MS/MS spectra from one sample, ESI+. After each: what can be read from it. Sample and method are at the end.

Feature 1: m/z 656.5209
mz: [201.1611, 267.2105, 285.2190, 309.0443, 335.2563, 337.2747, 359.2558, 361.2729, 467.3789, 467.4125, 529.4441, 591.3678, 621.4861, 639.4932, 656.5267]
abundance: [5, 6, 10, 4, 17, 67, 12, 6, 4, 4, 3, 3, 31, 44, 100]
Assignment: The ion is C41H70NO5+. Class: Glycerolipids. (p = 1.00). Observed at 7.0 min.
Peak formulas, by exact mass: 656.5267 precursor; 621.4861 C41H65O4+; 529.4441 C38H57O+; 467.4125 C29H55O4+; 361.2729 C23H37O3+; 337.2747 C21H37O3+; 267.2105 C20H27+

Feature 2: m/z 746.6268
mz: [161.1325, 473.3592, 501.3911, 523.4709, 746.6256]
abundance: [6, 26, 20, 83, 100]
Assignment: Ion C46H84NO6+, likely [M+NH4]+ of C46H80O6; structure open. Class: Glycerolipids. (p = 0.94). Observed at 9.3 min.
Peak formulas, by exact mass: 746.6256 precursor; 523.4709 C33H63O4+; 161.1325 C12H17+
Possible structures for C46H80O6 [M+NH4]+ (probability): 0.15 CCCCCCCCCCCCCCCC(=O)OCC(COC(=O)CCCCCCCCCCCCC)OC(=O)C(C)c1ccc(CC(C)C)cc1 (in silico); 0.04 CCCCCCCCCCCCCCCC(=O)OCC(COC(=O)C(C)c1ccc(CC(C)C)cc1)OC(=O)CCCCCCCCCCCCC (in silico); 0.81 other

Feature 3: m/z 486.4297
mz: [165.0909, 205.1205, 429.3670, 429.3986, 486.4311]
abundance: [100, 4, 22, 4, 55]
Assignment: The ion is C32H56NO2+. (p = 1.00). Observed at 7.7 min.
Peak formulas, by exact mass: 486.4311 precursor; 165.0909 C10H13O2+

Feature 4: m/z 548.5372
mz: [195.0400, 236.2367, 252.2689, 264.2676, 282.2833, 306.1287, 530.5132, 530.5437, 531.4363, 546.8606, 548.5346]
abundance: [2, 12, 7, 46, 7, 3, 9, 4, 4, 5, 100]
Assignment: [M+H-H2O]+ of Cer 18:1;O2/18:0, C36H71NO3 (rule-based lipid annotation). Observed at 7.5 min.
Peak formulas, by exact mass: 264.2676 C18H34N+; 252.2689 C17H34N+; 236.2367 C16H30N+

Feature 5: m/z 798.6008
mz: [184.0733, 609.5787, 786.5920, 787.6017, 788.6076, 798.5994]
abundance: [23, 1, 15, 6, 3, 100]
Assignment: Precursor ion composition C45H85NO8P+; no structure assigned. Observed at 6.9 min.
Peak formulas, by exact mass: 798.5994 precursor; 184.0733 C5H15NO4P+

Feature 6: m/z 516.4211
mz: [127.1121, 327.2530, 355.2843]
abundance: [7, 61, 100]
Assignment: Ion C29H58NO6+, likely [M+NH4]+ of C29H54O6; structure open. Class: Glycerolipids. (p = 0.99). Observed at 6.0 min.
Peak formulas, by exact mass: 355.2843 C21H39O4+; 327.2530 C19H35O4+; 127.1121 C8H15O+

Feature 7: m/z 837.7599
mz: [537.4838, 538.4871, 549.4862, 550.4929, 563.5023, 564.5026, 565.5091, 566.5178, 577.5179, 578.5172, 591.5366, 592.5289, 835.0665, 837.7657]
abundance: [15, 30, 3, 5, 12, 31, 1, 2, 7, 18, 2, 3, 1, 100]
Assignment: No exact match. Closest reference: TG 47:1 ([M+NH4]+ 808.7389), shifted by +29.0265 (+CH3N). Formula C51H97NO6, [M+NH4]+. The scaffold is a hypothesis. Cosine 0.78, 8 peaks. Observed at 10.4 min.
Peak formulas, by exact mass: 837.7657 precursor; 592.5289 C37H70NO4+; 591.5366 C38H71O4+

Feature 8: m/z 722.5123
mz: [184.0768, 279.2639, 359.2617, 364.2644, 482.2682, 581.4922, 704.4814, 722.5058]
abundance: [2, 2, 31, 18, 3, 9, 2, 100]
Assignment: [M+H]+ of C41H72NO7P. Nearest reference: PE O-36:6; the fit is partial. (ether phosphatidylethanolamine). Observed at 6.4 min.
Peak formulas, by exact mass: 722.5058 precursor; 364.2644 C25H34NO+; 359.2617 C26H33N+•; 184.0768 C12H10NO+

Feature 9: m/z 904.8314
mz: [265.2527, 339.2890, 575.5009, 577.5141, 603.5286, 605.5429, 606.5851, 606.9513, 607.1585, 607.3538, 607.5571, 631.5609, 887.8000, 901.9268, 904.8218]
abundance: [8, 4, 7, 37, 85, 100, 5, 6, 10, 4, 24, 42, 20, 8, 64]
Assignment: Precursor ion composition C57H110NO6+; no structure assigned. Observed at 10.9 min.
Peak formulas, by exact mass: 606.5851 C39H76NO3+; 605.5429 C38H71NO4+•; 575.5009 C37H67O4+; 339.2890 C21H39O3+; 265.2527 C18H33O+

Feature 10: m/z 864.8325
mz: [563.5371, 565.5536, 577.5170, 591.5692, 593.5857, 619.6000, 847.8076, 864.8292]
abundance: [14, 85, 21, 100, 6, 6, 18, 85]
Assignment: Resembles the [M+NH4]+ spectrum of TG O-50:1 (m/z 836.8066); the precursor differs by +C2H4. Ion C55H110NO5+, neutral C55H106O5. Likely change: C2H4 more (chain two carbons longer, or two methyls). The formula is firmer than the structure. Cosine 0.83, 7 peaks. Observed at 11.3 min.
Peak formulas, by exact mass: 847.8076 C55H107O5+; 619.6000 C41H79O3+; 593.5857 C39H77O3+; 591.5692 C39H75O3+; 565.5536 C37H73O3+

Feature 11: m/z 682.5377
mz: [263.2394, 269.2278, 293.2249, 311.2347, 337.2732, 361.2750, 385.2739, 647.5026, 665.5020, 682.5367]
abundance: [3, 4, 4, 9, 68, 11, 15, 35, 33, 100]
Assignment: The ion is C43H72NO5+. Class: Glycerolipids. (p = 1.00). Observed at 7.2 min.
Peak formulas, by exact mass: 682.5367 precursor; 647.5026 C43H67O4+; 385.2739 C25H37O3+; 361.2750 C23H37O3+; 337.2732 C21H37O3+; 269.2278 C20H29+

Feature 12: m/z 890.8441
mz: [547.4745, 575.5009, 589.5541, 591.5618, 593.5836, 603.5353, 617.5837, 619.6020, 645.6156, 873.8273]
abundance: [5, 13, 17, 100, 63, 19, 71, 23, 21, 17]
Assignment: The ion is C57H112NO5+. Class: Glycerolipids. (p = 0.99). Observed at 11.3 min.
Peak formulas, by exact mass: 873.8273 C57H109O5+; 645.6156 C43H81O3+; 619.6020 C41H79O3+; 589.5541 C39H73O3+

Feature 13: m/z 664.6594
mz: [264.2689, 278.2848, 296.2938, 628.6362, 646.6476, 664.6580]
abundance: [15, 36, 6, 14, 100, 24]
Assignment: The ion is C43H86NO3+. Class: Sphingolipids. (p = 1.00). Observed at 9.1 min.
Peak formulas, by exact mass: 664.6580 precursor; 646.6476 C43H84NO2+; 628.6362 C43H82NO+; 296.2938 C19H38NO+; 278.2848 C19H36N+; 264.2689 C18H34N+

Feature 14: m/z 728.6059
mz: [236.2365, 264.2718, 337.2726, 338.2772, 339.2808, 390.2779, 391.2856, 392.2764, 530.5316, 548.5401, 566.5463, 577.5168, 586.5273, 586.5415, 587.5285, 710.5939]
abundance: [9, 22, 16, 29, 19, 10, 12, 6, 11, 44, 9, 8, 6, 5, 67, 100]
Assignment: Ion C42H82NO8+, likely [M+H]+ of C42H81NO8; structure open. Class: Sphingolipids. (p = 0.91). Observed at 6.9 min.
Peak formulas, by exact mass: 710.5939 C42H80NO7+; 587.5285 C35H71O6+; 586.5415 C35H72NO5+; 577.5168 C37H69O4+; 548.5401 C36H70NO2+; 530.5316 C36H68NO+; 391.2856 C24H39O4+; 390.2779 C27H36NO+; 337.2726 C21H37O3+; 236.2365 C16H30N+

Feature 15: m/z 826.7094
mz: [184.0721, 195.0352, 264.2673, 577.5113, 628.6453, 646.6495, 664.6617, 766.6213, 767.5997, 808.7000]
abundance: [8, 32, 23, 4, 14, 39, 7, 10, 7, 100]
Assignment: Ion C49H96NO8+, likely [M+H]+ of C49H95NO8; structure open. (p = 0.92). Observed at 8.7 min.
Peak formulas, by exact mass: 808.7000 C49H94NO7+; 664.6617 C43H86NO3+; 646.6495 C43H84NO2+

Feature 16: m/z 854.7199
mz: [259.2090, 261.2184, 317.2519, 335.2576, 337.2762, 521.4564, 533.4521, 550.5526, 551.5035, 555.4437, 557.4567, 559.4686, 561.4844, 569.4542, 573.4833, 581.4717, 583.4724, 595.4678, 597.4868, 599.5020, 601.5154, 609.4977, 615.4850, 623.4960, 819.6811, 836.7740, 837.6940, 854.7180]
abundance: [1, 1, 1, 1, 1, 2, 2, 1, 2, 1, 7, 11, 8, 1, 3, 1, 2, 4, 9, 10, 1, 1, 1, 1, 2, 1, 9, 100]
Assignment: Level 3: TG 51:6 | C54H92O6 | [M+NH4]+. Observed at 9.8 min.
Peak formulas, by exact mass: 854.7180 precursor; 837.6940 C54H93O6+; 599.5020 C39H67O4+; 597.4868 C39H65O4+; 583.4724 C38H63O4+; 569.4542 C37H61O4+; 557.4567 C36H61O4+; 555.4437 C36H59O4+; 551.5035 C35H67O4+; 521.4564 C33H61O4+; 337.2762 C21H37O3+; 335.2576 C21H35O3+

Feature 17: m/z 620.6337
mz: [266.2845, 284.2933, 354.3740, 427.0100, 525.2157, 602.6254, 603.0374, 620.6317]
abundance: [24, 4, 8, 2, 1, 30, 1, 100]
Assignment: The ion is C41H82NO2+. Class: Sphingolipids. (p = 1.00). Observed at 8.9 min.
Peak formulas, by exact mass: 620.6317 precursor; 602.6254 C41H80NO+; 354.3740 C23H48NO+; 266.2845 C18H36N+

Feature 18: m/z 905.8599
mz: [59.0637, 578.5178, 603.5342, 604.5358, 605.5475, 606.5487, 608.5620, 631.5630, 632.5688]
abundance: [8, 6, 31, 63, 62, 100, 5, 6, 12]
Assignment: The ion is C57H113N2O5+. Another ion of the same compound would help confirm this. (p = 0.96). Observed at 11.3 min.
Peak formulas, by exact mass: 608.5620 C38H74NO4+; 606.5487 C38H72NO4+; 605.5475 C39H73O4+; 578.5178 C36H68NO4+

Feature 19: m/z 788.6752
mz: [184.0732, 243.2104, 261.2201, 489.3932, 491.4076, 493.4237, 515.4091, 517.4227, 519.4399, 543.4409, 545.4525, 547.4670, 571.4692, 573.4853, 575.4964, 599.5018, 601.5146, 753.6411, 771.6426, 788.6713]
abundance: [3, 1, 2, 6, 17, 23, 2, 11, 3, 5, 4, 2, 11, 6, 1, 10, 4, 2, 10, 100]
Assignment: The ion is best explained as C49H90NO6+. Observed at 9.5 min.
Peak formulas, by exact mass: 788.6713 precursor; 753.6411 C49H85O5+; 599.5018 C39H67O4+; 573.4853 C37H65O4+; 543.4409 C35H59O4+; 519.4399 C33H59O4+; 517.4227 C33H57O4+; 515.4091 C33H55O4+; 493.4237 C31H57O4+; 491.4076 C31H55O4+; 489.3932 C31H53O4+; 261.2201 C18H29O+; 243.2104 C18H27+; 184.0732 C9H12O4+•

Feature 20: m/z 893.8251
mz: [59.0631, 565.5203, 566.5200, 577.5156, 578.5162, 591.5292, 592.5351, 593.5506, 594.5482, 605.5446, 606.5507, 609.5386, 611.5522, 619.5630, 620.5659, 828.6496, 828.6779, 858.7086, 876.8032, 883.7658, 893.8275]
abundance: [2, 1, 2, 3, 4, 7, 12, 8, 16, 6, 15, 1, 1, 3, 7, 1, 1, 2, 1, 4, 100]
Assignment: The ion is C55H109N2O6+. Another ion of the same compound would help confirm this. (p = 0.94). Observed at 10.9 min.
Peak formulas, by exact mass: 893.8275 precursor; 876.8032 C55H106NO6+; 620.5659 C39H74NO4+; 619.5630 C35H75N2O6+; 606.5507 C38H72NO4+; 605.5446 C34H73N2O6+; 594.5482 C37H72NO4+; 593.5506 C38H73O4+; 591.5292 C33H71N2O6+; 578.5162 C36H68NO4+; 577.5156 C32H69N2O6+; 565.5203 C36H69O4+

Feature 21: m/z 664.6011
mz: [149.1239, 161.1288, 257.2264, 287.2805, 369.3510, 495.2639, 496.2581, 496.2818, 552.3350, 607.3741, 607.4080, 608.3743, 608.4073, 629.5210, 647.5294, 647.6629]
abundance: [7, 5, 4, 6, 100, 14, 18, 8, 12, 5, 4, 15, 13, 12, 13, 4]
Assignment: Level 3: CE 18:3 | C45H74O2 | [M+NH4]+. Observed at 11.2 min.
Peak formulas, by exact mass: 369.3510 C27H45+; 257.2264 C19H29+

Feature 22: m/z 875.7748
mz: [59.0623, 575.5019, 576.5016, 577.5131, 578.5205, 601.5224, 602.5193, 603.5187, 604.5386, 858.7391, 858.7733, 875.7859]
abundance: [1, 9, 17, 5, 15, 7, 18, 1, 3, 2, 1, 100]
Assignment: Formula C54H99NO6 ([M+NH4]+), rings plus double bonds: 6. No structure assigned. Observed at 17.4 min.
Peak formulas, by exact mass: 875.7859 precursor; 602.5193 C38H68NO4+; 601.5224 C39H69O4+; 577.5131 C32H69N2O6+; 576.5016 C36H66NO4+

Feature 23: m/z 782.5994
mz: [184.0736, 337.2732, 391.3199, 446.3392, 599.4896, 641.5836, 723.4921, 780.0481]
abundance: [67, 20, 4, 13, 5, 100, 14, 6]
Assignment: The ion is C45H85NO7P+. Class: Glycerophospholipids. (p = 0.91). Observed at 8.0 min.
Peak formulas, by exact mass: 446.3392 C24H49NO4P+; 391.3199 C25H43O3+; 337.2732 C21H37O3+; 184.0736 C5H15NO4P+

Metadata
Organism or sample type: Homo sapiens
Method: positive mode QTOF
Material: fasted plasma
Clinical group: bipolar disorder (type I)
Study: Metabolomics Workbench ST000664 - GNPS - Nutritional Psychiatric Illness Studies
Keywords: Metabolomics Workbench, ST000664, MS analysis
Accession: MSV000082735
